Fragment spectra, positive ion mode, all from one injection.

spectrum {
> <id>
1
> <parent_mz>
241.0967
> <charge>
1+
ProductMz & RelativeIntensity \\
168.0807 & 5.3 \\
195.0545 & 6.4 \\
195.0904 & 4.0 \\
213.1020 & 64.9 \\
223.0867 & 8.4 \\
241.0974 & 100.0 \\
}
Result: C14H13N2O2+; most likely C14H12N2O2 as [M+H]+. No structure assigned. Confidence 0.95. RT 130 s.
Peaks: 168.0807: C12H10N+; 195.0545: C12H7N2O+; 213.1020: C13H13N2O+; 223.0867: C14H11N2O+; 241.0974: C14H13N2O2+ precursor
Structure candidates for C14H12N2O2 [M+H]+, most likely first: 1-Ethyl-beta-carboline-3-carboxylic acid, CCc1nc(C(=O)O)cc2c1[nH]c1ccccc12 38%; 1,4-dimethyl-5H-pyrido[4,3-b]indole-3-carboxylic acid, Cc1c(C(=O)O)nc(C)c2c1[nH]c1ccccc12 4%; other 58%

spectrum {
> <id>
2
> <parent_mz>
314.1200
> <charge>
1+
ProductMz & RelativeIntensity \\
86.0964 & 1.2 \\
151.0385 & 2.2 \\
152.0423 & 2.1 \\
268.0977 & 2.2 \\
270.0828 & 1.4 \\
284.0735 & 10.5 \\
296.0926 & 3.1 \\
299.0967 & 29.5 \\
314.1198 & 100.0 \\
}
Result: Not annotated. RT 152 s.

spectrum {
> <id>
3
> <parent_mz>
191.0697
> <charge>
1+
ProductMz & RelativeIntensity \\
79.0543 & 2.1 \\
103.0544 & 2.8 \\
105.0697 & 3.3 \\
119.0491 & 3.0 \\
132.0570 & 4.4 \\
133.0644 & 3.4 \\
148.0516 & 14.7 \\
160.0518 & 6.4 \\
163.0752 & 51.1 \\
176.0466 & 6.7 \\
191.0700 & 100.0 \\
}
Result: Composition C11H11O3+; not identified further. Class: Cinnamic acids and derivatives. Confidence 1.00. RT 185 s.
Peaks: 79.0543: C6H7+; 103.0544: C8H7+; 105.0697: C8H9+; 119.0491: C8H7O+; 133.0644: C9H9O+; 148.0516: C9H8O2+•; 160.0518: C10H8O2+•; 163.0752: C10H11O2+; 176.0466: C10H8O3+•; 191.0700: C11H11O3+ precursor

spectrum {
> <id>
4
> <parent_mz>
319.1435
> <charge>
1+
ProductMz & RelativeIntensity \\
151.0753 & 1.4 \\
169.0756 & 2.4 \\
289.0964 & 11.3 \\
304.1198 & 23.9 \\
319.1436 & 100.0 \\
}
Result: Composition C20H19N2O2+; not identified further. Confidence 1.00. RT 171 s.
Peaks: 151.0753: C9H11O2+; 169.0756: C11H9N2+; 289.0964: C18H13N2O2+; 304.1198: C19H16N2O2+•; 319.1436: C20H19N2O2+ precursor

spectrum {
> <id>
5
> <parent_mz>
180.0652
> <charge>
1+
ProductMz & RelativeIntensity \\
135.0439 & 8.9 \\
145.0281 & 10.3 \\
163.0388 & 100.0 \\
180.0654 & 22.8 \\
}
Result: Composition C9H10NO3+; not identified further. Class: Cinnamic acids and derivatives. Confidence 1.00. RT 58 s.
Peaks: 135.0439: C8H7O2+; 145.0281: C9H5O2+; 163.0388: C9H7O3+; 180.0654: C9H10NO3+ precursor

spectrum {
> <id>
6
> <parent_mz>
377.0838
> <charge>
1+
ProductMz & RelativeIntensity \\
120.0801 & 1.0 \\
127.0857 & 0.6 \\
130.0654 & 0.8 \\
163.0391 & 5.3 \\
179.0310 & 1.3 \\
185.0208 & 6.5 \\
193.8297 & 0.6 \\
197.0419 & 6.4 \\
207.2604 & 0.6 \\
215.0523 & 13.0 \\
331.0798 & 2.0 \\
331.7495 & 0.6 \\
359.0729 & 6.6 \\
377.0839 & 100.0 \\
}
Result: Level 2: Chlorogenic Acid | C16H18O9 | [M+Na]+ | O=C(C=Cc1ccc(O)c(O)c1)OC1CC(O)(C(=O)O)CC(O)C1O. (Organooxygen compounds). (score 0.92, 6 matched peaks). RT 95 s.
Peaks: 163.0391: C9H7O3+ caffeoyl acylium; 179.0310: C7H8NaO4+; 185.0208: C9H6NaO3+; 197.0419: C7H10NaO5+; 215.0523: C7H12NaO6+; 359.0729: C16H16NaO8+; 377.0839: C16H18NaO9+ precursor

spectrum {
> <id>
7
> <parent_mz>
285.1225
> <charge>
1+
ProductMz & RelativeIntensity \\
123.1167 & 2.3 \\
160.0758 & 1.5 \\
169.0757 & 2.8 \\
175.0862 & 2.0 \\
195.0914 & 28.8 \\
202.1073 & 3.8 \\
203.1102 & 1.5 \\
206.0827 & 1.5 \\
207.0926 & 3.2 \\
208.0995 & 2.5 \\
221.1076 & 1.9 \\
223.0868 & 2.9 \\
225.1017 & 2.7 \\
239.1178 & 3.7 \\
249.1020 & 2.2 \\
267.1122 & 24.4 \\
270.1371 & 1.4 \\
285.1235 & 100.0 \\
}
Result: C16H17N2O3+; most likely C16H16N2O3 as [M+H]+. No structure assigned. Confidence 0.92. RT 122 s.
Peaks: 160.0758: C10H10NO+; 169.0757: C11H9N2+; 175.0862: C10H11N2O+; 195.0914: C13H11N2+; 221.1076: C15H13N2+; 223.0868: C14H11N2O+; 225.1017: C14H13N2O+; 239.1178: C15H15N2O+; 249.1020: C16H13N2O+; 267.1122: C16H15N2O2+; 285.1235: C16H17N2O3+ precursor
Structure candidates for C16H16N2O3 [M+H]+, most likely first: 5-(9H-pyrido[3,4-b]indol-1-yl)pent-4-ene-1,2,3-triol, OCC(O)C(O)C=Cc1nccc2c1[nH]c1ccccc12 34%; 4-benzo[g]quinoxalin-3-ylbutane-1,2,3-triol, OCC(O)C(O)Cc1cnc2cc3ccccc3cc2n1 20%; other 46%

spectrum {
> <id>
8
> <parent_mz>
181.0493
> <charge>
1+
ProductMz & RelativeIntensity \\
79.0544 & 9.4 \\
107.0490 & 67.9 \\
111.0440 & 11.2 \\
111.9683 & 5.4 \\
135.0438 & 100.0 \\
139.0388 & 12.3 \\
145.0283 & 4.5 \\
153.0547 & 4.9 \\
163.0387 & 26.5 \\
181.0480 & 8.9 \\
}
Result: Level 3: related to the [M+H-H2O]+ ion of Vanylglycol, COc1cc(C(O)CO)ccc1O, with +O -H2 (+13.9793 Da). (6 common, 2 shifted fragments) Ion formula C9H9O4+. Likely change: CH2 oxidized to a carbonyl. The formula is firmer than the structure. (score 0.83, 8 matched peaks). RT 87 s.
Peaks: 79.0544: C6H7+; 107.0490: C7H7O+; 111.0440: C6H7O2+; 135.0438: C8H7O2+; 139.0388: C7H7O3+; 153.0547: C8H9O3+; 163.0387: C9H7O3+; 181.0480: C9H9O4+ precursor

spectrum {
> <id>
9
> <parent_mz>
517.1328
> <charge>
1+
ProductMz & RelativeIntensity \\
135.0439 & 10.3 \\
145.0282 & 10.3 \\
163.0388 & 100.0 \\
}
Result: [M+H]+ of C25H24O12: Isochlorogenic acid A, O=C(C=Cc1ccc(O)c(O)c1)OC1CC(O)(C(=O)O)CC(OC(=O)C=Cc2ccc(O)c(O)c2)C1O, or an isomer much like it. Class: Organooxygen compounds. Confidence 0.95. RT 165 s.
Peaks: 135.0439: C8H7O2+; 145.0282: C9H5O2+; 163.0388: C9H7O3+
Structure candidates for C25H24O12 [M+H]+, most likely first: Isochlorogenic acid A, O=C(C=Cc1ccc(O)c(O)c1)OC1CC(O)(C(=O)O)CC(OC(=O)C=Cc2ccc(O)c(O)c2)C1O 42%; 3,4-di-O-caffeoylquinic acid, O=C(C=Cc1ccc(O)c(O)c1)OC1CC(O)(C(=O)O)CC(O)C1OC(=O)C=Cc1ccc(O)c(O)c1 17%; Cynarin, O=C(C=Cc1ccc(O)c(O)c1)OC1CC(OC(=O)C=Cc2ccc(O)c(O)c2)(C(=O)O)CC(O)C1O 13%; 1,4-Dicaffeoylquinic acid, O=C(C=Cc1ccc(O)c(O)c1)OC1C(O)CC(OC(=O)C=Cc2ccc(O)c(O)c2)(C(=O)O)CC1O 6%; other 22%

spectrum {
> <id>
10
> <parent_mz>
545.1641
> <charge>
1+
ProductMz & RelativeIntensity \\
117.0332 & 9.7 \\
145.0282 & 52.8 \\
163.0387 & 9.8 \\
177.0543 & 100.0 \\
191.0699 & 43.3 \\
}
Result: Composition C27H29O12+; not identified further. Class: Organooxygen compounds. Confidence 1.00. RT 175 s.
Peaks: 117.0332: C8H5O+; 145.0282: C9H5O2+; 163.0387: C9H7O3+; 177.0543: C10H9O3+; 191.0699: C11H11O3+

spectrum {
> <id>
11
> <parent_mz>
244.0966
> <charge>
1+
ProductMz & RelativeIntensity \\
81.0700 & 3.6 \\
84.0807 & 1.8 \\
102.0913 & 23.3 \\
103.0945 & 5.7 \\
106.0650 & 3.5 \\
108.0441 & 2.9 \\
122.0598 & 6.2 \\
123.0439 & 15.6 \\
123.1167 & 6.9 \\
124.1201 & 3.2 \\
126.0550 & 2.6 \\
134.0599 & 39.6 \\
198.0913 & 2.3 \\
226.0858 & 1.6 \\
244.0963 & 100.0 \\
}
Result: C14H14NO3+; most likely C14H13NO3 as [M+H]+. No structure assigned. Confidence 0.76. RT 105 s.
Peaks: 81.0700: C6H9+; 106.0650: C7H8N+; 108.0441: C6H6NO+; 122.0598: C7H8NO+; 123.0439: C7H7O2+; 126.0550: C6H8NO2+; 134.0599: C8H8NO+; 198.0913: C13H12NO+; 226.0858: C14H12NO2+; 244.0963: C14H14NO3+ precursor

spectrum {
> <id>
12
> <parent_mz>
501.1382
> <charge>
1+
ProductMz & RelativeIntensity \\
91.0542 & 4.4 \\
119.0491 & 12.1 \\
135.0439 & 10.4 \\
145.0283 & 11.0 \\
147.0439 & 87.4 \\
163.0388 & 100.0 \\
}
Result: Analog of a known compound (COc1ccc(C=CC(=O)OC2C(O)CC(O)(C(=O)O)CC2OC(=O)C=Cc2ccc(O)c(O)c2)cc1O); mass difference -30.0106, -CH2O. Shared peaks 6, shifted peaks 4. Formula C25H24O11, [M+H]+. The formula is firmer than the structure. RT 168 s.
Peaks: 91.0542: C7H7+; 119.0491: C8H7O+; 135.0439: C8H7O2+; 145.0283: C9H5O2+; 147.0439: C9H7O2+; 163.0388: C9H7O3+

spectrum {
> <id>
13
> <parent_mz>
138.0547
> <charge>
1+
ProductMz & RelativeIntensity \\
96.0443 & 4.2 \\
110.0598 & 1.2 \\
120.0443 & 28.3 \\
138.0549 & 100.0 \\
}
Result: Composition C7H8NO2+; not identified further. Confidence 1.00. RT 68 s.
Peaks: 96.0443: C5H6NO+; 110.0598: C6H8NO+; 120.0443: C7H6NO+; 138.0549: C7H8NO2+ precursor

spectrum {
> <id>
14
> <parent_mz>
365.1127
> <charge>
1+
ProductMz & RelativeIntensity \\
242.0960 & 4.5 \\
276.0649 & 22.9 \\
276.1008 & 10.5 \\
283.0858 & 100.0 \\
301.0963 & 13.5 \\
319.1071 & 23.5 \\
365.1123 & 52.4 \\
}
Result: C20H17N2O5+; most likely C20H16N2O5 as [M+H]+. No structure assigned. Confidence 0.75. RT 143 s.
Peaks: 242.0960: C18H12N+; 276.0649: C17H10NO3+; 276.1008: C18H14NO2+; 283.0858: C19H11N2O+; 301.0963: C19H13N2O2+; 319.1071: C19H15N2O3+; 365.1123: C20H17N2O5+ precursor

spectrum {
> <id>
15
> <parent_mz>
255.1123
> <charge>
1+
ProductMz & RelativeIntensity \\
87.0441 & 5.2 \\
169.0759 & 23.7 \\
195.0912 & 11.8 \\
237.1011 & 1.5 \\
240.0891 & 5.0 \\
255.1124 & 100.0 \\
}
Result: C15H15N2O2+; most likely C15H14N2O2 as [M+H]+. No structure assigned. Confidence 0.89. RT 122 s.
Peaks: 87.0441: C4H7O2+; 169.0759: C11H9N2+; 195.0912: C13H11N2+; 237.1011: C15H13N2O+; 240.0891: C14H12N2O2+•; 255.1124: C15H15N2O2+ precursor
Structure candidates for C15H14N2O2 [M+H]+, most likely first: 3-benzo[g]quinoxalin-3-ylpropane-1,2-diol, OCC(O)Cc1cnc2cc3ccccc3cc2n1 13%; other 87%

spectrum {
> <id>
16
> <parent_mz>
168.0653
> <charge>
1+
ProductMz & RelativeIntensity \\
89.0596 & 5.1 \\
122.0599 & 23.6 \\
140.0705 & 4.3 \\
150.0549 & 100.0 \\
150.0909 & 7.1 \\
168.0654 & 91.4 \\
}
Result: C8H10NO3+; most likely C8H9NO3 as [M+H]+. No structure assigned. Confidence 1.00. RT 24 s.
Peaks: 122.0599: C7H8NO+; 140.0705: C7H10NO2+; 150.0549: C8H8NO2+; 168.0654: C8H10NO3+ precursor
Structure candidates for C8H9NO3 [M+H]+, most likely first: Pyridoxal, Cc1ncc(CO)c(C=O)c1O 29%; 3-(5-hydroxy-2-pyridinyl)propanoic acid, O=C(O)CCc1ccc(O)cn1 6%; 3-(3-hydroxy-2-pyridinyl)propanoic acid, O=C(O)CCc1ncccc1O 6%; other 59%

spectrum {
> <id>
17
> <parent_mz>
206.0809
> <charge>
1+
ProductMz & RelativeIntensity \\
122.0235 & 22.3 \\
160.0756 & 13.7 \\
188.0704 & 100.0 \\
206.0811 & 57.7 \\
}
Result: C11H12NO3+; most likely C11H11NO3 as [M+H]+. No structure assigned. Confidence 0.93. RT 33 s.
Peaks: 122.0235: C6H4NO2+; 160.0756: C10H10NO+; 188.0704: C11H10NO2+; 206.0811: C11H12NO3+ precursor
Structure candidates for C11H11NO3 [M+H]+, most likely first: C#CCCC(=O)Nc1c(O)cccc1O (in silico) 14%; 3-[(4-hydroxyanilino)methylidene]oxolan-2-one, O=C1OCCC1=CNc1ccc(O)cc1 5%; other 81%

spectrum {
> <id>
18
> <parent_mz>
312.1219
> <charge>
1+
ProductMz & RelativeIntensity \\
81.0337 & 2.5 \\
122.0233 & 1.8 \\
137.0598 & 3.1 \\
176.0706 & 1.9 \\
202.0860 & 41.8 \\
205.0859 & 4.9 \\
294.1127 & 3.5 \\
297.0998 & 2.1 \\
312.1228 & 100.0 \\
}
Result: Composition C18H18NO4+; not identified further. Confidence 0.95. RT 154 s.
Peaks: 81.0337: C5H5O+; 122.0233: C6H4NO2+; 137.0598: C8H9O2+; 176.0706: C10H10NO2+; 202.0860: C12H12NO2+; 205.0859: C12H13O3+; 294.1127: C18H16NO3+; 312.1228: C18H18NO4+ precursor

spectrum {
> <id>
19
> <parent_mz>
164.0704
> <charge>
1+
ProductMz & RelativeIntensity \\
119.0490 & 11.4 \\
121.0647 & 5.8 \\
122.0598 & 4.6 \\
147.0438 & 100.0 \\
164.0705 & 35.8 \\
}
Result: Composition C9H10NO2+; not identified further. Confidence 1.00. RT 82 s.
Peaks: 119.0490: C8H7O+; 121.0647: C8H9O+; 122.0598: C7H8NO+; 147.0438: C9H7O2+; 164.0705: C9H10NO2+ precursor

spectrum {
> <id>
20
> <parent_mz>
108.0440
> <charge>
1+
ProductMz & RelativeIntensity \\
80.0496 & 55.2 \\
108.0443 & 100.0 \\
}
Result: Composition C6H6NO+; not identified further. Possibly formed in the source. Confidence 1.00. RT 137 s.
Peaks: 80.0496: C5H6N+; 108.0443: C6H6NO+ precursor

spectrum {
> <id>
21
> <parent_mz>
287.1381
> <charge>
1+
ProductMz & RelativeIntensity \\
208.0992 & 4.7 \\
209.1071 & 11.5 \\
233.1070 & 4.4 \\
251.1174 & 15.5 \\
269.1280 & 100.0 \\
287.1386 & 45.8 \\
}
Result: C16H19N2O3+; most likely C16H18N2O3 as [M+H]+. No structure assigned. Class: Harmala alkaloids. Confidence 0.97. RT 112 s.
Peaks: 209.1071: C14H13N2+; 233.1070: C16H13N2+; 251.1174: C16H15N2O+; 269.1280: C16H17N2O2+; 287.1386: C16H19N2O3+ precursor
Structure candidates for C16H18N2O3 [M+H]+, most likely first: 5-(9H-pyrido[3,4-b]indol-1-yl)pentane-1,2,5-triol, OCC(O)CCC(O)c1nccc2c1[nH]c1ccccc12 (in silico) 7%; CC(C(O)CO)C(O)c1nccc2c1[nH]c1ccccc12 (in silico) 5%; OCC(O)C(O)CCc1nccc2c1[nH]c1ccccc12 (in silico) 3%; other 85%

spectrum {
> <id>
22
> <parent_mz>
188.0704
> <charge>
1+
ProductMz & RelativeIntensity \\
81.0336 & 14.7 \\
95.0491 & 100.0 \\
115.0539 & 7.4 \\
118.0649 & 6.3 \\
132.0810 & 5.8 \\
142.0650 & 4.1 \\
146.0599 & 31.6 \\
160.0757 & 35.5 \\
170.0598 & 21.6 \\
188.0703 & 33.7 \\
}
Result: Composition C11H10NO2+; not identified further. Confidence 1.00. RT 153 s.
Peaks: 81.0336: C5H5O+; 95.0491: C6H7O+; 115.0539: C9H7+; 118.0649: C8H8N+; 132.0810: C9H10N+; 142.0650: C10H8N+; 146.0599: C9H8NO+; 160.0757: C10H10NO+; 170.0598: C11H8NO+; 188.0703: C11H10NO2+ precursor

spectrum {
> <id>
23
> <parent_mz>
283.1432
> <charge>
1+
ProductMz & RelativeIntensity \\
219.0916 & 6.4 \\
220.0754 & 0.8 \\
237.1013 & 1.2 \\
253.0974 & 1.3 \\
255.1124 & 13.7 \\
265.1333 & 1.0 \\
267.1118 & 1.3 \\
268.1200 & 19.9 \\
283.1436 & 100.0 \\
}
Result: C17H19N2O2+; most likely C17H18N2O2 as [M+H]+. No structure assigned. Confidence 0.71. RT 148 s.
Peaks: 219.0916: C15H11N2+; 220.0754: C15H10NO+; 237.1013: C15H13N2O+; 253.0974: C15H13N2O2+; 255.1124: C15H15N2O2+; 265.1333: C17H17N2O+; 267.1118: C16H15N2O2+; 268.1200: C16H16N2O2+•; 283.1436: C17H19N2O2+ precursor

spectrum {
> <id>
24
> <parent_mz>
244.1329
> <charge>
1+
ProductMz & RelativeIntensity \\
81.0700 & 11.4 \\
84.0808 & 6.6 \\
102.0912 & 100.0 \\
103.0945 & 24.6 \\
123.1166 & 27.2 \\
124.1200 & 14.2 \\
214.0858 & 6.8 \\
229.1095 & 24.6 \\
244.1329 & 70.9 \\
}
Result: Composition C15H18NO2+; not identified further. Confidence 0.98. RT 84 s.
Peaks: 81.0700: C6H9+; 84.0808: C5H10N+; 102.0912: C5H12NO+; 123.1166: C9H15+; 214.0858: C13H12NO2+; 229.1095: C14H15NO2+•; 244.1329: C15H18NO2+ precursor
Structure candidates for C15H17NO2 [M+H]+, most likely first: 4-methoxy-N-(4-methoxyphenyl)-N-methylaniline, COc1ccc(N(C)c2ccc(OC)cc2)cc1 14%; other 86%

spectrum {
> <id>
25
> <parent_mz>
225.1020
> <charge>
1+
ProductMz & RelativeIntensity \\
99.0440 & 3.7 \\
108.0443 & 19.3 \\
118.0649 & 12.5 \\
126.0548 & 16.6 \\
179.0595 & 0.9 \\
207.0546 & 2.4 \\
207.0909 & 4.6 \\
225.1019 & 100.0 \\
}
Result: Composition C14H13N2O+; not identified further. Confidence 0.98. RT 127 s.
Peaks: 108.0443: C6H6NO+; 118.0649: C8H8N+; 179.0595: C12H7N2+; 207.0909: C14H11N2+; 225.1019: C14H13N2O+ precursor

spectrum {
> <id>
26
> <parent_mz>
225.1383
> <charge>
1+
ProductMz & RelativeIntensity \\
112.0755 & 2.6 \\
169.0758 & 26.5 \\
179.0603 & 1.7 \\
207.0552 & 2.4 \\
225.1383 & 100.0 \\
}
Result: C15H17N2+; most likely C15H16N2 as [M+H]+. No structure assigned. Confidence 0.75. RT 158 s.
Peaks: 169.0758: C11H9N2+; 225.1383: C15H17N2+ precursor

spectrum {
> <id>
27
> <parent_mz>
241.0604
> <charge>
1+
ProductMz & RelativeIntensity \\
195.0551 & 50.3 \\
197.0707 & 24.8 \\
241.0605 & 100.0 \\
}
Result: C13H9N2O3+; most likely C13H8N2O3 as [M+H]+. No structure assigned. Confidence 0.99. RT 88 s.
Peaks: 195.0551: C12H7N2O+; 197.0707: C12H9N2O+; 241.0605: C13H9N2O3+ precursor
Structure candidates for C13H8N2O3 [M+H]+, most likely first: 6-Hydroxy-1-phenazinecarboxylic acid, O=C(O)c1cccc2nc3c(=O)cccc-3[nH]c12 30%; Doqualast, O=C(O)c1ccc2nc3ccccn3c(=O)c2c1 19%; other 51%

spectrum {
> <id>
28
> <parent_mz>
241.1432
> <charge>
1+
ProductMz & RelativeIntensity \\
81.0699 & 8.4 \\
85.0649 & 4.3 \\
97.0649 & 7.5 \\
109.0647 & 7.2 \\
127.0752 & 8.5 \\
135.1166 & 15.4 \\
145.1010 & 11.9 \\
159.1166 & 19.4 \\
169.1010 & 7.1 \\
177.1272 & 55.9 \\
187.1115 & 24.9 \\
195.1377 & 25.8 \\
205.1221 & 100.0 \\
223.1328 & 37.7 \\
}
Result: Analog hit: 5,8-Dihydroxy-3,5,8-trimethyl-4a,5,6,7,7a,8,9,9a-octahydroazuleno[6,5-b]furan-2(4H)-one | CC1=C2CC3C(CCC3(C)O)C(C)(O)CC2OC1=O | [M+H]+ | delta -26.0157 | -C2H2. (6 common, 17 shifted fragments) Ion C13H21O4+, neutral C13H20O4. Treat the relationship as a lead only. RT 166 s.
Peaks: 81.0699: C6H9+; 85.0649: C5H9O+; 97.0649: C6H9O+; 135.1166: C10H15+; 145.1010: C11H13+; 159.1166: C12H15+; 169.1010: C13H13+; 177.1272: C12H17O+; 187.1115: C13H15O+; 205.1221: C13H17O2+; 223.1328: C13H19O3+

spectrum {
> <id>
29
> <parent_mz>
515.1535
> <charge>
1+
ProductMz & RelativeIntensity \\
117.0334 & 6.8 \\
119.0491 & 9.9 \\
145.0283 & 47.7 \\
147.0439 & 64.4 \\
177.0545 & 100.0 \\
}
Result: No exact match. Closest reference: 4-Caffeoyl-5-feruloylquinic acid, COc1cc(C=CC(=O)OC2CC(O)(C(=O)O)CC(O)C2OC(=O)C=Cc2ccc(O)c(O)c2)ccc1O ([M+H]+ 531.1497), shifted by -15.9949 (-O). (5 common, 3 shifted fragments) Ion C26H27O11+, neutral C26H26O11. Reads as one oxygen fewer (a deoxy form). RT 183 s.
Peaks: 117.0334: C8H5O+; 119.0491: C8H7O+; 145.0283: C9H5O2+; 147.0439: C9H7O2+; 177.0545: C10H9O3+

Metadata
Source: Homo sapiens
Acquired on: Q Exactive
Clinical group: no disease reported
Method: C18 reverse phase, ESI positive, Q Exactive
Extract: methanol-water (1:1)
Material: tooth powder
Data set: phase2 1000 teeth
Keywords: Teeth, Stains
MassIVE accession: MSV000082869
